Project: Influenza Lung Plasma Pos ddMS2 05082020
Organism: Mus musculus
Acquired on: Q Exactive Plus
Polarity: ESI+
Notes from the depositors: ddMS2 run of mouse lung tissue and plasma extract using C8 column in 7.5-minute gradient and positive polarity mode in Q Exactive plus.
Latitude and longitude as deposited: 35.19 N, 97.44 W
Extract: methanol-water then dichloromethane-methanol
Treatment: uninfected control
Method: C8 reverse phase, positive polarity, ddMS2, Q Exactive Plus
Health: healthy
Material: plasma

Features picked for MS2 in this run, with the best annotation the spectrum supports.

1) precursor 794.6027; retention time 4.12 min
60.082 72 C3H10N+
71.074 42
86.097 356 C5H12N+
125.000 238 C2H6O4P+
184.074 999 C5H15NO4P+
653.550 88
Call: [M+H]+ of PC O-38:5, C46H84NO7P.

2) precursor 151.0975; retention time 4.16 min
67.030 53 C3H3N2+ loss of C4H8N2
67.055 54 C5H7+ loss of C2H4N4
68.050 148 C4H6N+ loss of C3H5N3
69.045 210 C3H5N2+ loss of C4H6N2
81.045 60 C4H5N2+ loss of C3H6N2
81.071 58
82.066 65 C5H8N+ loss of C2H3N3
83.061 80 C4H7N2+ loss of C3H4N2
95.050 51
96.056 51 C4H6N3+ loss of C3H5N
109.065 49
109.076 170 C6H9N2+ loss of CH2N2
110.072 570 C5H8N3+ loss of C2H3N
111.080 971
121.064 95
124.087 216 C6H10N3+ loss of HCN
134.072 152 C7H8N3+ loss of NH3
151.098 999 C7H11N4+ (precursor)
Call: Ion formula C7H11N4+; adduct and structure open.

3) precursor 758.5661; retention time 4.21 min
60.082 56 C3H10N+
86.097 307 C5H12N+
125.000 195 C2H6O4P+
184.074 999 C5H15NO4P+
Call: [M+H]+ of PC 34:2, C42H80NO8P (rule-based lipid annotation).

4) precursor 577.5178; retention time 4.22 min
55.055 180 C4H7+
57.071 314 C4H9+
67.055 322 C5H7+
69.071 248 C5H9+
71.086 181 C5H11+
79.055 63 C6H7+
81.071 321 C6H9+
83.086 186 C6H11+
85.102 71 C6H13+
93.071 72 C7H9+
95.086 301 C7H11+
97.102 114 C7H13+
109.102 120 C8H13+
121.101 103 C9H13+
135.117 48 C10H15+
239.238 46 C16H31O+
393.823 47
577.519 999 C37H69O4+ (precursor)
Call: Ion formula C37H69O4+; adduct and structure open. Class: Glycerolipids.

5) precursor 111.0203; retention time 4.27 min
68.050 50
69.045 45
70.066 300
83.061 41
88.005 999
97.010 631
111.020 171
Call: No confident match or formula.

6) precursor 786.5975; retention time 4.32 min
60.082 61 C3H10N+
86.097 304 C5H12N+
125.000 206 C2H6O4P+
184.074 999 C5H15NO4P+
Call: phosphatidylcholine; PC 36:2; C44H84NO8P; [M+H]+.

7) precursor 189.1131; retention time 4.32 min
66.035 144 C4H4N+ loss of C6H9N3
106.905 229
107.061 600 C6H7N2+ loss of C4H6N2
111.124 65
118.950 170
119.958 94
120.965 210
121.973 187
143.981 84
144.989 117
148.087 753 C8H10N3+ loss of C2H3N
148.098 96
159.978 58
162.102 52 C9H12N3+ loss of HCN
165.962 58
172.088 112 C10H10N3+ loss of NH3
189.114 999 C10H13N4+ (precursor)
Call: Ion formula C10H13N4+; adduct and structure open.

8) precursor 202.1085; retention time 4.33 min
68.050 64 C4H6N+ loss of C6H6N4
79.030 88 C4H3N2+ loss of C6H9N3
93.045 112 C5H5N2+ loss of C5H7N3
120.056 250 C6H6N3+ loss of C4H6N2
121.064 68
134.072 88 C7H8N3+ loss of C3H4N2
161.082 999 C8H9N4+ loss of C2H3N
162.091 69
179.093 214
202.109 330 C10H12N5+ (precursor)
Call: Ion formula C10H12N5+; adduct and structure open.

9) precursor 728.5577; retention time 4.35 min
55.055 366 C4H7+
57.034 165 C3H5O+
57.071 193 C4H9+
67.055 545 C5H7+
69.071 413 C5H9+
79.055 226 C6H7+
81.071 571 C6H9+
83.086 251 C6H11+
86.097 210 C5H12N+
93.070 238 C7H9+
95.086 516 C7H11+
109.102 213 C8H13+
146.982 259
337.274 679 C21H37O3+
339.289 999 C21H39O3+
365.305 348 C23H41O3+
390.278 296 C20H41NO4P+
392.293 196 C20H43NO4P+
Call: Ion formula C41H79NO7P+; adduct and structure open.

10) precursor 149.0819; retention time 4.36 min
67.030 429 C3H3N2+ loss of C4H6N2
68.050 44 C4H6N+ loss of C3H3N3
79.029 23 C4H3N2+ loss of C3H6N2
80.050 36 C5H6N+ loss of C2H3N3
81.045 65 C4H5N2+ loss of C3H4N2
95.068 21
97.901 21
105.045 22 C6H5N2+ loss of CH4N2
106.040 68 C5H4N3+ loss of C2H5N
107.061 68 C6H7N2+ loss of CH2N2
108.056 102 C5H6N3+ loss of C2H3N
108.069 107 C6H8N2+•
109.077 21 C6H9N2+ loss of CN2
121.028 26
122.072 183 C6H8N3+ loss of HCN
132.056 27 C7H6N3+ loss of NH3
140.082 79
149.082 999 C7H9N4+ (precursor)
Call: Ion formula C7H9N4+; adduct and structure open.

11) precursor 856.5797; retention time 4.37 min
67.055 133 C5H7+
71.074 210
79.055 90 C6H7+
81.070 127 C6H9+
86.097 999 C5H12N+
91.055 247 C7H7+
93.070 111 C7H9+
95.086 162 C7H11+
105.071 96 C8H9+
109.102 85 C8H13+
117.070 79 C9H9+
125.000 111
146.982 667 C2H5NaO4P+
184.074 480
305.983 97
673.516 874
797.509 624 C45H75NaO8P+ loss of C3H9N
856.585 430 C48H84NNaO8P+ (precursor)
Call: Ion C48H84NNaO8P+, likely [M+Na]+ of C48H84NO8P; structure open.

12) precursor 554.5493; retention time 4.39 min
55.055 18 C4H7+
57.071 168 C4H9+
69.071 26 C5H9+
70.066 133
71.086 100 C5H11+
81.071 22 C6H9+
83.086 31 C6H11+
85.102 49 C6H13+
88.076 270
95.086 28 C7H11+
102.092 80
106.087 30
270.280 254 C17H36NO+
283.263 199 C18H35O2+
288.290 24 C17H38NO2+
298.311 142 C19H40NO+
311.294 338 C20H39O2+
554.551 999 C35H72NO3+ (precursor)
Call: Ion formula C35H72NO3+; adduct and structure open.

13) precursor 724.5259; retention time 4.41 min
55.055 136 C4H7+
67.055 321 C5H7+
69.071 154 C5H9+
79.055 328 C6H7+
81.071 326 C6H9+
91.055 332 C7H7+
93.070 233 C7H9+
95.086 236 C7H11+
97.065 96 C6H9O+
105.070 203 C8H9+
107.086 102 C8H11+
119.086 168 C9H11+
133.101 91 C10H13+
203.180 100 C15H23+
266.284 109 C18H36N+
269.226 92
361.274 999 C23H37O3+
364.261 346 C18H39NO4P+
Call: [M+H]+ of PE O-36:5, C41H74NO7P.

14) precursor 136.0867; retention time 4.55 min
54.035 83 C3H4N+ loss of C4H6N2
68.050 126 C4H6N+ loss of C3H4N2
81.045 25 C4H5N2+ loss of C3H5N
82.066 18 C5H8N+ loss of C2H2N2
83.061 19 C4H7N2+ loss of C3H3N
91.055 54
93.045 23 C5H5N2+ loss of C2H5N
94.066 17 C6H8N+ loss of CH2N2
95.061 260 C5H7N2+ loss of C2H3N
96.069 242
107.061 18 C6H7N2+ loss of CH3N
108.056 26 C5H6N3+ loss of C2H4
108.081 25
109.011 26
109.076 371 C6H9N2+ loss of HCN
119.061 39 C7H7N2+ loss of NH3
136.087 999 C7H10N3+ (precursor)
Call: Ion formula C7H10N3+; adduct and structure open.

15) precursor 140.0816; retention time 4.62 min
57.046 83 C2H5N2+ loss of C4H5NO
57.936 50
58.030 226 C2H4NO+ loss of C4H6N2
71.061 53 C3H7N2+ loss of C3H3NO
98.072 999 C4H8N3+ loss of C2H2O
99.056 294 C4H7N2O+ loss of C2H3N
116.972 126
122.072 498 C6H8N3+ loss of H2O
140.082 693 C6H10N3O+ (precursor)
Call: Ion C6H10N3O+, likely [M+H]+ of C6H9N3O; structure open.

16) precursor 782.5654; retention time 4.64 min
57.071 52 C4H9+
60.082 60 C3H10N+
67.055 48 C5H7+
71.074 62
81.071 48 C6H9+
86.097 473 C5H12N+
95.086 50 C7H11+
125.000 217
146.982 204 C2H5NaO4P+
184.074 999
599.501 91 C37H68NaO4+ loss of C5H14NO4P
723.493 87
782.566 104 C42H82NNaO8P+ (precursor)
Call: Ion formula C42H82NNaO8P+; adduct and structure open.

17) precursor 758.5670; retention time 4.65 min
60.082 61 C3H10N+
86.097 285 C5H12N+
125.000 199 C2H6O4P+
184.074 999 C5H15NO4P+
Call: Level 3: PC 34:2 | C42H80NO8P | [M+H]+.

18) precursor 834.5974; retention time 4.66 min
60.082 49 C3H10N+
71.074 46
86.097 347 C5H12N+
125.000 203 C2H6O4P+
146.982 57
184.074 999 C5H15NO4P+
651.527 42
834.591 46
Call: [M+H]+ of PC 40:6, C48H84NO8P.

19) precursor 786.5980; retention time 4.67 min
60.082 50 C3H10N+
86.097 256 C5H12N+
125.000 189 C2H6O4P+
184.074 999 C5H15NO4P+
Call: PC 36:2, C44H84NO8P, [M+H]+; phosphatidylcholine by its class-specific fragments.

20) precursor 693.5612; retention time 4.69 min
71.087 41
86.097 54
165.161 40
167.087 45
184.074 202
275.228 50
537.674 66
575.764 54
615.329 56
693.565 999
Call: Unassigned.

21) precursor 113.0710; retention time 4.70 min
54.035 114 C3H4N+ loss of C2H5NO
83.061 999 C4H7N2+ loss of CH2O
113.071 121 C5H9N2O+ (precursor)
Call: Ion formula C5H9N2O+; adduct and structure open.
Possible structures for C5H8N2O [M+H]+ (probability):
2H-pyrimidin-1-ylmethanol, OCN1C=CC=NC1 (24%)
N#CCCN1COC1 (in silico) (3%)
not listed (73%)

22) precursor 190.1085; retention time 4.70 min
67.030 690 C3H3N2+ loss of C6H9N3
80.050 353 C5H6N+ loss of C4H6N4
81.045 156 C4H5N2+ loss of C5H7N3
95.061 81 C5H7N2+ loss of C4H5N3
107.061 177 C6H7N2+ loss of C3H5N3
108.056 214 C5H6N3+ loss of C4H6N2
110.072 183 C5H8N3+ loss of C4H4N2
111.079 106
122.072 249 C6H8N3+ loss of C3H4N2
146.072 80 C8H8N3+ loss of CH4N2
147.067 182 C7H7N4+ loss of C2H5N
148.075 80
148.087 231 C8H10N3+ loss of CH2N2
149.082 999 C7H9N4+ loss of C2H3N
150.090 166 C7H10N4+•
163.098 142 C8H11N4+ loss of HCN
173.082 221 C9H9N4+ loss of NH3
190.110 857 C9H12N5+ (precursor)
Call: Ion formula C9H12N5+; adduct and structure open.

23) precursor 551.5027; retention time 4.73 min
55.055 106 C4H7+
57.071 743 C4H9+
58.066 74
67.055 228 C5H7+
69.071 124 C5H9+
71.086 335 C5H11+
81.071 239 C6H9+
83.086 132 C6H11+
85.102 267 C6H13+
95.086 331 C7H11+
97.102 68 C7H13+
109.102 189 C8H13+
123.117 67 C9H15+
134.009 58
239.236 76
328.762 62
429.293 58
551.505 999 C35H67O4+ (precursor)
Call: Ion formula C35H67O4+; adduct and structure open.

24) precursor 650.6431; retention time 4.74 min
56.050 54 C3H6N+
81.071 47 C6H9+
82.066 162 C5H8N+
86.097 79
93.070 40 C7H9+
125.000 52
184.074 313
252.269 77 C17H34N+
264.269 999 C18H34N+
282.279 85
614.625 49 C42H80NO+ loss of 2 H2O
632.631 123
Call: Cer 18:1;O2/24:0, C42H83NO3, [M+H]+; ceramide by its class-specific fragments.

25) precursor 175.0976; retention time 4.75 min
54.035 38 C3H4N+ loss of C6H7N3
66.035 79 C4H4N+ loss of C5H7N3
80.050 45 C5H6N+ loss of C4H5N3
81.045 52 C4H5N2+ loss of C5H6N2
83.061 135 C4H7N2+ loss of C5H4N2
91.055 39 C7H7+ loss of C2H4N4
93.045 242 C5H5N2+ loss of C4H6N2
95.061 46 C5H7N2+ loss of C4H4N2
107.061 154 C6H7N2+ loss of C3H4N2
111.056 55
119.086 40
121.077 52 C7H9N2+ loss of C2H2N2
133.076 44 C8H9N2+ loss of CH2N2
134.071 492 C7H8N3+ loss of C2H3N
135.079 376 C7H9N3+•
148.087 249 C8H10N3+ loss of HCN
158.072 58 C9H8N3+ loss of NH3
175.098 999 C9H11N4+ (precursor)
Call: Ion formula C9H11N4+; adduct and structure open.

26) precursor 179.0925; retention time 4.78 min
56.014 268 C2H2NO+ loss of C6H9N3
68.050 103 C4H6N+ loss of C4H5N3O
69.045 64 C3H5N2+ loss of C5H6N2O
95.061 316 C5H7N2+ loss of C3H4N2O
96.056 79 C4H6N3+ loss of C4H5NO
97.040 168 C4H5N2O+ loss of C4H6N2
110.072 86 C5H8N3+ loss of C3H3NO
120.056 74 C6H6N3+ loss of C2H5NO
137.082 999 C6H9N4+ loss of C2H2O
138.066 40 C6H8N3O+ loss of C2H3N
138.103 43
179.093 367 C8H11N4O+ (precursor)
Call: Ion formula C8H11N4O+; adduct and structure open.

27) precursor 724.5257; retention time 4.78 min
55.055 178 C4H7+
57.071 116 C4H9+
67.055 336 C5H7+
69.071 191 C5H9+
79.055 270 C6H7+
81.071 297 C6H9+
91.055 305 C7H7+
93.070 199 C7H9+
95.086 306 C7H11+
105.070 155 C8H9+
107.086 132 C8H11+
119.086 138 C9H11+
133.101 112 C10H13+
164.009 137
266.285 114 C18H36N+
361.274 999 C23H37O3+
364.260 341
681.480 116
Call: [M+H]+ of PE O-36:5, C41H74NO7P.

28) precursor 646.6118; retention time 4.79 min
55.055 59 C4H7+
56.050 73 C3H6N+
67.055 79 C5H7+
69.071 47 C5H9+
79.055 60 C6H7+
81.070 55 C6H9+
82.066 218 C5H8N+
93.070 42 C7H9+
95.086 98 C7H11+
96.082 51 C6H10N+
250.253 69 C17H32N+
262.253 999 C18H32N+
264.269 519 C18H34N+
280.263 95
282.278 45
628.602 166
Call: ceramide; Cer 42:3;O2; C42H79NO3; [M+H]+.

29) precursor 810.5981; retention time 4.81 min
60.082 56 C3H10N+
86.097 301 C5H12N+
125.000 202 C2H6O4P+
184.074 999 C5H15NO4P+
Call: PC 38:4, C46H84NO8P, [M+H]+; phosphatidylcholine by its class-specific fragments.
